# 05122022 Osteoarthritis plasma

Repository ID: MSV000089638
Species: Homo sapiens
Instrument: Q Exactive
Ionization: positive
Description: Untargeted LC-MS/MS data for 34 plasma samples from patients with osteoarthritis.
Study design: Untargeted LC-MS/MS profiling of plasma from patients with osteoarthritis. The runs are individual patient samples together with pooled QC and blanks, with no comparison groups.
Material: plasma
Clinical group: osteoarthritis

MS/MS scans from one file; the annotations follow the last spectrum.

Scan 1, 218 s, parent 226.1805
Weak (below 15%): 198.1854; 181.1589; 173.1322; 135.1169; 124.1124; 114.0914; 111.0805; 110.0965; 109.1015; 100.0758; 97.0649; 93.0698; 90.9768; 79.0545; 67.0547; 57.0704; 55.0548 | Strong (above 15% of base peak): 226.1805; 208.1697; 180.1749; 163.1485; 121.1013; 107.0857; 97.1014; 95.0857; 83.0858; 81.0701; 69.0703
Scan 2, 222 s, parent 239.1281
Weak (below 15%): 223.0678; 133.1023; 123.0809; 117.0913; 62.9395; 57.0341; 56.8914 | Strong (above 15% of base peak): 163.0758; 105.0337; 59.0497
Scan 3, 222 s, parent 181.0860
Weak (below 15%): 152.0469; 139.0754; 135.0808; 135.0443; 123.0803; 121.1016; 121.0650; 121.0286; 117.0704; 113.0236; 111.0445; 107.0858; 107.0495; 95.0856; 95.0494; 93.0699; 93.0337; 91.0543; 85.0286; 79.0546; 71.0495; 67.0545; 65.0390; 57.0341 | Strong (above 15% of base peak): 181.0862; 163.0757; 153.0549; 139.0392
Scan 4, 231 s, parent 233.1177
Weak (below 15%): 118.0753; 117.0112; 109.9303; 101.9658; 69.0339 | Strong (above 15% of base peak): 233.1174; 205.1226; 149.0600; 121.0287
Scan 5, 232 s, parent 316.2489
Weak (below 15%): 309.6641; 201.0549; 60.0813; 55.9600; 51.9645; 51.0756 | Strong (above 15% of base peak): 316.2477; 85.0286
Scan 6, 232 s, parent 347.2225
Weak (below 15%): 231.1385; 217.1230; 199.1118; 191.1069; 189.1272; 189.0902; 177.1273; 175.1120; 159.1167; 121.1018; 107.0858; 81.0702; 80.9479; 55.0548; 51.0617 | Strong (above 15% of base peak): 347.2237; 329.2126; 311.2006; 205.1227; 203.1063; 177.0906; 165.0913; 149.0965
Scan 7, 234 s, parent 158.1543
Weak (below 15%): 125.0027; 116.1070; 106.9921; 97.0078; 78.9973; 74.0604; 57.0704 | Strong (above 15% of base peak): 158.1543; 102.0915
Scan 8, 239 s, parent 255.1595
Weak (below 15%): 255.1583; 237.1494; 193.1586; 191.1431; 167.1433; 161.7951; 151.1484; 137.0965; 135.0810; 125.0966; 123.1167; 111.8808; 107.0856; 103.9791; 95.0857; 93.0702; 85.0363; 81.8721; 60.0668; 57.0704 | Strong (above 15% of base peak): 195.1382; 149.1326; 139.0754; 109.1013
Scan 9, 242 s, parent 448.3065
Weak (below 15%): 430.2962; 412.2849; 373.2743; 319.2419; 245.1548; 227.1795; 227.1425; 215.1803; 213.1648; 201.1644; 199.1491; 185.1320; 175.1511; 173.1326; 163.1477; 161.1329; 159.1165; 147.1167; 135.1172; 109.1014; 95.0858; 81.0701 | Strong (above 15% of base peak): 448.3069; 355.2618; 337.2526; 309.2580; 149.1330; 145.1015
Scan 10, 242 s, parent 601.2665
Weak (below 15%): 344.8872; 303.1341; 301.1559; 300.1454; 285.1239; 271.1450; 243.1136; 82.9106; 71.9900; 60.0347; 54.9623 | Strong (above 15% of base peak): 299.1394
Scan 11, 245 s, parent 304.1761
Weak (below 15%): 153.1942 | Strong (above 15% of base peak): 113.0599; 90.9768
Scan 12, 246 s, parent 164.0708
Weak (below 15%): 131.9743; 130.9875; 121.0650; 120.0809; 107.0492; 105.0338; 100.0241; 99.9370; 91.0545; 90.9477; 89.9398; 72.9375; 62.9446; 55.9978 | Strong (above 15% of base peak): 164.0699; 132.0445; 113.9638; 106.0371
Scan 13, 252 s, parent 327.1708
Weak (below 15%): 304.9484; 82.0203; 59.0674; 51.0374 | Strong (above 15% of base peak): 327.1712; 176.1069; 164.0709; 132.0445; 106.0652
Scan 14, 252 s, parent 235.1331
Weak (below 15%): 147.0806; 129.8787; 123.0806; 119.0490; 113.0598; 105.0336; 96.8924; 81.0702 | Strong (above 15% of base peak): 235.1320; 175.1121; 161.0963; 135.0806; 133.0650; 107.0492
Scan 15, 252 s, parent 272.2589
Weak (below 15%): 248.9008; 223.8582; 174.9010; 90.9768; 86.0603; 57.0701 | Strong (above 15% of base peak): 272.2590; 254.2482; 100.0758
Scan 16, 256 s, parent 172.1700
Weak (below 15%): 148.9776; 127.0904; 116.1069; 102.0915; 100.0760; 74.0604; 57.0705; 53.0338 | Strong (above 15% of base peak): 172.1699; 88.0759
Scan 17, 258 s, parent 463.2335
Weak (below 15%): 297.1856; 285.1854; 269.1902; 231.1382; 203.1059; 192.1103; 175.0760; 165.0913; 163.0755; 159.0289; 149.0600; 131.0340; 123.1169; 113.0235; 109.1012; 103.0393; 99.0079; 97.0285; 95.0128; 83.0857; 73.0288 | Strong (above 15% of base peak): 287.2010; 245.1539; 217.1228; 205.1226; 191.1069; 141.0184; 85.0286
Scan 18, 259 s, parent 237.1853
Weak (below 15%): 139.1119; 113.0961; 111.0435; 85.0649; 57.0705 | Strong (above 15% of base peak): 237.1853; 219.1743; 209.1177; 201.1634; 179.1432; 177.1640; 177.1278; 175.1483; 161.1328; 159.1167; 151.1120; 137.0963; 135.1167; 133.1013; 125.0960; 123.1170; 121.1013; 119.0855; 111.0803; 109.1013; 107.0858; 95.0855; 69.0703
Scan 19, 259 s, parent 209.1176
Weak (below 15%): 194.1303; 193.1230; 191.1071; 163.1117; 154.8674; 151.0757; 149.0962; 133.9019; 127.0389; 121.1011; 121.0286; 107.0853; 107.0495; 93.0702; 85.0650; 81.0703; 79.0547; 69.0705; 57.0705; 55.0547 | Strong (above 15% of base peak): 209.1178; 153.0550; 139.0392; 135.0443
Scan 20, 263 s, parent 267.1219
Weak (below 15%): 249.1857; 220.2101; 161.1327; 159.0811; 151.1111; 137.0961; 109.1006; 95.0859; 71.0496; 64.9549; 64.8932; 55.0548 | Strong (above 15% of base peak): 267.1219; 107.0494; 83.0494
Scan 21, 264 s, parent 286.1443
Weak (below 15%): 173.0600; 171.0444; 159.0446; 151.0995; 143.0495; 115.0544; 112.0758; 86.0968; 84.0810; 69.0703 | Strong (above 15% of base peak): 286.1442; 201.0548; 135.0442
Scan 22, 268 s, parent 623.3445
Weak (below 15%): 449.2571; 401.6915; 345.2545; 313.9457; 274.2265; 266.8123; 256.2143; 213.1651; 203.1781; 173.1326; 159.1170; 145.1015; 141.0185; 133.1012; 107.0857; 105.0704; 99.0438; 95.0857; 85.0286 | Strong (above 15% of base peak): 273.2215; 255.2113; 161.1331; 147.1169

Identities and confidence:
1 (226.1805): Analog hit: FA 13:1;O2 | [M+H-H2O]+ | delta -0.9840 | +HN -O. That gives C13H24NO2+. Reads as O replaced by NH (such as acid to amide). The scaffold is a hypothesis.
Annotated peaks: m/z 55.0548 C4H7+ loss of C9H17NO2; m/z 57.0704 C4H9+ loss of C9H15NO2; m/z 67.0547 C5H7+ loss of C8H17NO2; m/z 69.0703 C5H9+ loss of C8H15NO2; m/z 79.0545 C6H7+ loss of C7H17NO2; m/z 81.0701 C6H9+ loss of C7H15NO2; m/z 83.0858 C6H11+ loss of C7H13NO2; m/z 93.0698 C7H9+ loss of C6H15NO2; m/z 95.0857 C7H11+ loss of C6H13NO2; m/z 97.0649 C6H9O+ loss of C7H15NO; m/z 97.1014 C7H13+ loss of C6H11NO2; m/z 100.0758 C5H10NO+ loss of C8H14O; m/z 107.0857 C8H11+ loss of C5H13NO2; m/z 109.1015 C8H13+ loss of C5H11NO2; m/z 110.0965 C7H12N+ loss of C6H12O2; m/z 111.0805 C7H11O+ loss of C6H13NO; m/z 114.0914 C6H12NO+ loss of C7H12O; m/z 121.1013 C9H13+ loss of C4H11NO2; m/z 124.1124 C8H14N+ loss of C5H10O2; m/z 135.1169 C10H15+ loss of C3H9NO2; m/z 163.1485 C12H19+ loss of CH5NO2; m/z 180.1749 C12H22N+ loss of CH2O2; m/z 181.1589 C12H21O+ loss of CH3NO; m/z 226.1805 C13H24NO2+ precursor
2 (239.1281): Likely formula C13H18O4 ([M+H]+, ion C13H19O4+). Confidence 0.97.
Annotated peaks: m/z 57.0341 C3H5O+ loss of C10H14O3; m/z 59.0497 C3H7O+ loss of C10H12O3; m/z 105.0337 C7H5O+ loss of C6H14O3; m/z 163.0758 C10H11O2+ loss of C3H8O2
Candidates for C13H18O4 [M+H]+, with the chance of each: 2-[2-(2-methoxyethoxy)ethoxy]-1-phenylethanone, COCCOCCOCC(=O)c1ccccc1 0.14; 1-(2-hydroxypropoxy)propan-2-yl benzoate, CC(O)COCC(C)OC(=O)c1ccccc1 0.09; other 0.77
3 (181.0860): Likely formula C10H12O3 ([M+H]+, ion C10H13O3+). Confidence 0.81.
Annotated peaks: m/z 57.0341 C3H5O+ loss of C7H8O2; m/z 65.0390 C5H5+ loss of C5H8O3; m/z 67.0545 C5H7+ loss of C5H6O3; m/z 71.0495 C4H7O+ loss of C6H6O2; m/z 79.0546 C6H7+ loss of C4H6O3; m/z 85.0286 C4H5O2+ loss of C6H8O; m/z 91.0543 C7H7+ loss of C3H6O3; m/z 93.0337 C6H5O+ loss of C4H8O2; m/z 93.0699 C7H9+ loss of C3H4O3; m/z 95.0494 C6H7O+ loss of C4H6O2; m/z 95.0856 C7H11+ loss of C3H2O3; m/z 107.0495 C7H7O+ loss of C3H6O2; m/z 107.0858 C8H11+ loss of C2H2O3; m/z 111.0445 C6H7O2+ loss of C4H6O; m/z 113.0236 C5H5O3+ loss of C5H8; m/z 117.0704 C9H9+ loss of CH2O2 + H2O; m/z 121.0286 C7H5O2+ loss of C3H8O; m/z 121.0650 C8H9O+ loss of C2H4O2; m/z 123.0803 C8H11O+ loss of C2H2O2; m/z 135.0443 C8H7O2+ loss of C2H6O; m/z 135.0808 C9H11O+ loss of CH2O2; m/z 139.0392 C7H7O3+ loss of C3H6; m/z 139.0754 C8H11O2+ loss of C2H2O; m/z 153.0549 C8H9O3+ loss of C2H4; m/z 163.0757 C10H11O2+ loss of H2O; m/z 181.0862 C10H13O3+ precursor
Candidates for C10H12O3 [M+H]+, with the chance of each: 1-(2,4-Dihydroxyphenyl)-1-butanone, CCCC(=O)c1ccc(O)cc1O 0.07; 4-hydroxy-6-[(E)-pent-1-enyl]pyran-2-one, CCCC=Cc1cc(O)cc(=O)o1 0.05; other 0.88
4 (233.1177): Ion formula C14H17O3+; adduct and structure open. Class: Organooxygen compounds.
Annotated peaks: m/z 121.0287 C7H5O2+ loss of C7H12O; m/z 149.0600 C9H9O2+ loss of C5H8O; m/z 205.1226 C13H17O2+ loss of CO; m/z 233.1174 C14H17O3+ precursor
5 (316.2489): Ion formula C17H34NO4+; adduct and structure open. Confidence 1.00.
Annotated peaks: m/z 60.0813 C3H10N+; m/z 85.0286 C4H5O2+; m/z 316.2477 C17H34NO4+ precursor
6 (347.2225): Ion formula C21H31O4+; adduct and structure open.
Annotated peaks: m/z 55.0548 C4H7+; m/z 81.0702 C6H9+; m/z 107.0858 C8H11+; m/z 121.1018 C9H13+; m/z 149.0965 C10H13O+ loss of C11H18O3; m/z 159.1167 C12H15+ loss of C9H16O4; m/z 165.0913 C10H13O2+ loss of C11H18O2; m/z 175.1120 C12H15O+ loss of C9H16O3; m/z 177.0906 C11H13O2+ loss of C10H18O2; m/z 177.1273 C12H17O+ loss of C9H14O3; m/z 189.1272 C13H17O+ loss of C8H14O3; m/z 191.1069 C12H15O2+ loss of C9H16O2; m/z 199.1118 C14H15O+ loss of C7H16O3; m/z 203.1063 C13H15O2+ loss of C8H16O2; m/z 205.1227 C13H17O2+ loss of C8H14O2; m/z 217.1230 C14H17O2+ loss of C7H14O2; m/z 231.1385 C15H19O2+ loss of C6H12O2; m/z 311.2006 C21H27O2+ loss of 2 H2O; m/z 329.2126 C21H29O3+ loss of H2O; m/z 347.2237 C21H31O4+ precursor
7 (158.1543): Likely formula C9H19NO ([M+H]+, ion C9H20NO+).
Annotated peaks: m/z 57.0704 C4H9+ loss of C5H11NO; m/z 102.0915 C5H12NO+ loss of C4H8; m/z 158.1543 C9H20NO+ precursor
8 (255.1595): Ion formula C14H23O4+; adduct and structure open.
Annotated peaks: m/z 57.0704 C4H9+ loss of C10H14O4; m/z 95.0857 C7H11+ loss of C7H12O4; m/z 107.0856 C8H11+ loss of C6H12O4; m/z 109.1013 C8H13+ loss of C6H10O4; m/z 125.0966 C8H13O+ loss of C6H10O3; m/z 135.0810 C9H11O+ loss of C5H12O3; m/z 137.0965 C9H13O+ loss of C5H10O3; m/z 139.0754 C8H11O2+ loss of C6H12O2; m/z 149.1326 C11H17+ loss of C3H6O4; m/z 151.1484 C11H19+ loss of C3H4O4; m/z 167.1433 C11H19O+ loss of C3H4O3; m/z 191.1431 C13H19O+ loss of CH2O2 + H2O; m/z 193.1586 C13H21O+ loss of CH2O3; m/z 195.1382 C12H19O2+ loss of C2H4O2; m/z 255.1583 C14H23O4+ precursor
9 (448.3065): Likely formula C26H41NO5 ([M+H]+, ion C26H42NO5+). Class: Steroids and steroid derivatives.
Annotated peaks: m/z 81.0701 C6H9+; m/z 95.0858 C7H11+; m/z 109.1014 C8H13+; m/z 135.1172 C10H15+; m/z 145.1015 C11H13+; m/z 147.1167 C11H15+; m/z 149.1330 C11H17+; m/z 159.1165 C12H15+; m/z 161.1329 C12H17+; m/z 163.1477 C12H19+; m/z 173.1326 C13H17+; m/z 185.1320 C14H17+; m/z 199.1491 C15H19+; m/z 201.1644 C15H21+; m/z 213.1648 C16H21+; m/z 215.1803 C16H23+; m/z 227.1425 C16H19O+; m/z 227.1795 C17H23+; m/z 245.1548 C16H21O2+; m/z 309.2580 C23H33+ loss of C3H9NO5; m/z 319.2419 C24H31+ loss of C2H11NO5; m/z 337.2526 C24H33O+ loss of C2H9NO4; m/z 373.2743 C24H37O3+ loss of C2H5NO2; m/z 412.2849 C26H38NO3+ loss of 2 H2O; m/z 430.2962 C26H40NO4+ loss of H2O; m/z 448.3069 C26H42NO5+ precursor
Candidates for C26H41NO5 [M+H]+, with the chance of each: CC(CCC(=O)NCC(=O)O)C1CCC2C3CCC4CC(O)CCC4(C)C3CC(=O)C12C (in silico) 0.12; other 0.88
10 (601.2665): Ion formula C33H37N4O7+; adduct and structure open. Class: Tetrapyrroles and derivatives. Confidence 0.95.
Annotated peaks: m/z 243.1136 C14H15N2O2+; m/z 271.1450 C16H19N2O2+; m/z 285.1239 C16H17N2O3+; m/z 299.1394 C17H19N2O3+; m/z 301.1559 C17H21N2O3+; m/z 303.1341 C16H19N2O4+
11 (304.1761): Ion formula C14H26NO6+; adduct and structure open. Class: Carboxylic acids and derivatives.
Annotated peaks: m/z 113.0599 C6H9O2+ loss of C8H17NO4
12 (164.0708): Ion formula C9H10NO2+; adduct and structure open. Confidence 0.94.
Annotated peaks: m/z 105.0338 C7H5O+ loss of C2H5NO; m/z 107.0492 C7H7O+ loss of C2H3NO; m/z 120.0809 C8H10N+ loss of CO2; m/z 132.0445 C8H6NO+ loss of CH4O; m/z 164.0699 C9H10NO2+ precursor
13 (327.1708): Likely formula C19H22N2O3 ([M+H]+, ion C19H23N2O3+). Class: Benzene and substituted derivatives. Confidence 0.98.
Annotated peaks: m/z 106.0652 C7H8N+; m/z 132.0445 C8H6NO+ loss of C11H17NO2; m/z 164.0709 C9H10NO2+ loss of C10H13NO; m/z 176.1069 C11H14NO+ loss of C8H9NO2; m/z 327.1712 C19H23N2O3+ precursor
Candidates for C19H22N2O3 [M+H]+, with the chance of each: COC(=O)Nc1ccc(Cc2ccc(NC(=O)C(C)C)cc2)cc1 0.44; other 0.56
14 (235.1331): Ion formula C14H19O3+; adduct and structure open. Confidence 1.00.
Annotated peaks: m/z 81.0702 C6H9+ loss of C8H10O3; m/z 105.0336 C7H5O+ loss of C7H14O2; m/z 107.0492 C7H7O+ loss of C7H12O2; m/z 113.0598 C6H9O2+ loss of C8H10O; m/z 119.0490 C8H7O+ loss of C6H12O2; m/z 123.0806 C8H11O+ loss of C6H8O2; m/z 133.0650 C9H9O+ loss of C5H10O2; m/z 135.0806 C9H11O+ loss of C5H8O2; m/z 147.0806 C10H11O+ loss of C4H8O2; m/z 161.0963 C11H13O+ loss of C3H6O2; m/z 175.1121 C12H15O+ loss of C2H4O2; m/z 235.1320 C14H19O3+ precursor
15 (272.2589): Likely formula C16H33NO2 ([M+H]+, ion C16H34NO2+).
Annotated peaks: m/z 86.0603 C4H8NO+ loss of C12H26O; m/z 100.0758 C5H10NO+ loss of C11H24O; m/z 254.2482 C16H32NO+ loss of H2O; m/z 272.2590 C16H34NO2+ precursor
Candidates for C16H33NO2 [M+H]+, with the chance of each: CCCCCCCCCCCCN1CCOC(O)C1 (in silico) 0.11; other 0.89
16 (172.1700): Likely formula C10H21NO ([M+H]+, ion C10H22NO+).
Annotated peaks: m/z 57.0705 C4H9+ loss of C6H13NO; m/z 74.0604 C3H8NO+ loss of C7H14; m/z 88.0759 C4H10NO+ loss of C6H12; m/z 100.0760 C5H10NO+ loss of C5H12; m/z 102.0915 C5H12NO+ loss of C5H10; m/z 116.1069 C6H14NO+ loss of C4H8; m/z 172.1699 C10H22NO+ precursor
Candidates for C10H21NO [M+H]+, with the chance of each: Decanamide, CCCCCCCCCC(N)=O 0.49; other 0.51
17 (463.2335): Ion formula C25H35O8+; adduct and structure open. Confidence 0.98.
Annotated peaks: m/z 73.0288 C3H5O2+; m/z 85.0286 C4H5O2+; m/z 95.0128 C5H3O2+; m/z 99.0079 C4H3O3+; m/z 103.0393 C4H7O3+; m/z 113.0235 C5H5O3+; m/z 131.0340 C5H7O4+; m/z 141.0184 C6H5O4+; m/z 149.0600 C9H9O2+; m/z 159.0289 C6H7O5+; m/z 163.0755 C10H11O2+; m/z 165.0913 C10H13O2+; m/z 191.1069 C12H15O2+; m/z 205.1226 C13H17O2+; m/z 217.1228 C14H17O2+; m/z 231.1382 C15H19O2+; m/z 245.1539 C16H21O2+; m/z 285.1854 C19H25O2+ loss of C6H10O6; m/z 287.2010 C19H27O2+ loss of C6H8O6
18 (237.1853): Ion formula C15H25O2+; adduct and structure open. Class: Prenol lipids. Confidence 1.00.
Annotated peaks: m/z 57.0705 C4H9+ loss of C11H16O2; m/z 69.0703 C5H9+ loss of C10H16O2; m/z 85.0649 C5H9O+ loss of C10H16O; m/z 95.0855 C7H11+ loss of C8H14O2; m/z 107.0858 C8H11+ loss of C7H14O2; m/z 109.1013 C8H13+ loss of C7H12O2; m/z 111.0435 C6H7O2+ loss of C9H18; m/z 111.0803 C7H11O+ loss of C8H14O; m/z 113.0961 C7H13O+ loss of C8H12O; m/z 119.0855 C9H11+ loss of C6H14O2; m/z 121.1013 C9H13+ loss of C6H12O2; m/z 123.1170 C9H15+ loss of C6H10O2; m/z 125.0960 C8H13O+ loss of C7H12O; m/z 133.1013 C10H13+ loss of C5H12O2; m/z 135.1167 C10H15+ loss of C5H10O2; m/z 137.0963 C9H13O+ loss of C6H12O; m/z 139.1119 C9H15O+ loss of C6H10O; m/z 151.1120 C10H15O+ loss of C5H10O; m/z 159.1167 C12H15+ loss of C3H10O2; m/z 161.1328 C12H17+ loss of C3H8O2; m/z 175.1483 C13H19+ loss of C2H6O2; m/z 177.1278 C12H17O+ loss of C3H8O; m/z 177.1640 C13H21+ loss of C2H4O2; m/z 179.1432 C12H19O+ loss of C3H6O; m/z 201.1634 C15H21+ loss of 2 H2O; m/z 219.1743 C15H23O+ loss of H2O; m/z 237.1853 C15H25O2+ precursor
19 (209.1176): Ion formula C12H17O3+; adduct and structure open.
Annotated peaks: m/z 57.0705 C4H9+ loss of C8H8O3; m/z 69.0705 C5H9+ loss of C7H8O3; m/z 93.0702 C7H9+ loss of C5H8O3; m/z 107.0853 C8H11+ loss of C4H6O3; m/z 121.0286 C7H5O2+ loss of C5H12O; m/z 135.0443 C8H7O2+ loss of C4H10O; m/z 139.0392 C7H7O3+ loss of C5H10; m/z 149.0962 C10H13O+ loss of C2H4O2; m/z 153.0550 C8H9O3+ loss of C4H8; m/z 209.1178 C12H17O3+ precursor
20 (267.1219): Ion formula C14H19O5+; adduct and structure open. Confidence 0.99.
Annotated peaks: m/z 55.0548 C4H7+; m/z 71.0496 C4H7O+ loss of C10H12O4; m/z 83.0494 C5H7O+ loss of C9H12O4; m/z 95.0859 C7H11+ loss of C7H8O5; m/z 107.0494 C7H7O+ loss of C7H12O4; m/z 109.1006 C8H13+ loss of C6H6O5; m/z 137.0961 C9H13O+ loss of C5H6O4; m/z 151.1111 C10H15O+ loss of C4H4O4; m/z 159.0811 C11H11O+ loss of C3H8O4; m/z 161.1327 C12H17+ loss of C2H2O5; m/z 267.1219 C14H19O5+ precursor
21 (286.1443): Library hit: Piperine; C17H19NO3; [M+H]+; O=C(C=CC=Cc1ccc2c(c1)OCO2)N1CCCCC1.
Annotated peaks: m/z 84.0810 C5H10N+ tetrahydropyridinium (piperidine type); m/z 86.0968 C5H12N+; m/z 112.0758 C6H10NO+ loss of C11H10O2; m/z 115.0544 C9H7+ loss of C8H13NO3; m/z 135.0442 C8H7O2+ loss of C9H13NO; m/z 143.0495 C10H7O+ loss of C7H13NO2; m/z 159.0446 C10H7O2+ loss of C7H13NO; m/z 171.0444 C11H7O2+ loss of C6H13NO; m/z 173.0600 C11H9O2+ loss of C6H11NO; m/z 201.0548 C12H9O3+ loss of C5H11N; m/z 286.1442 C17H20NO3+ precursor
22 (623.3445): Likely formula C33H50O11 ([M+H]+, ion C33H51O11+). Class: Steroids and steroid derivatives. Confidence 0.94.
Annotated peaks: m/z 99.0438 C5H7O2+; m/z 133.1012 C10H13+; m/z 145.1015 C11H13+; m/z 147.1169 C11H15+; m/z 159.1170 C12H15+; m/z 161.1331 C12H17+; m/z 173.1326 C13H17+; m/z 255.2113 C19H27+; m/z 273.2215 C19H29O+
Candidates for C33H50O11 [M+H]+, with the chance of each: CC1C2C(CC3C4CCC5CC(OC6OC(C(=O)O)C(O)C(O)C6O)CCC5(C)C4CCC32C)OC12CCC(C(=O)O)CO2 (in silico) 0.14; other 0.86
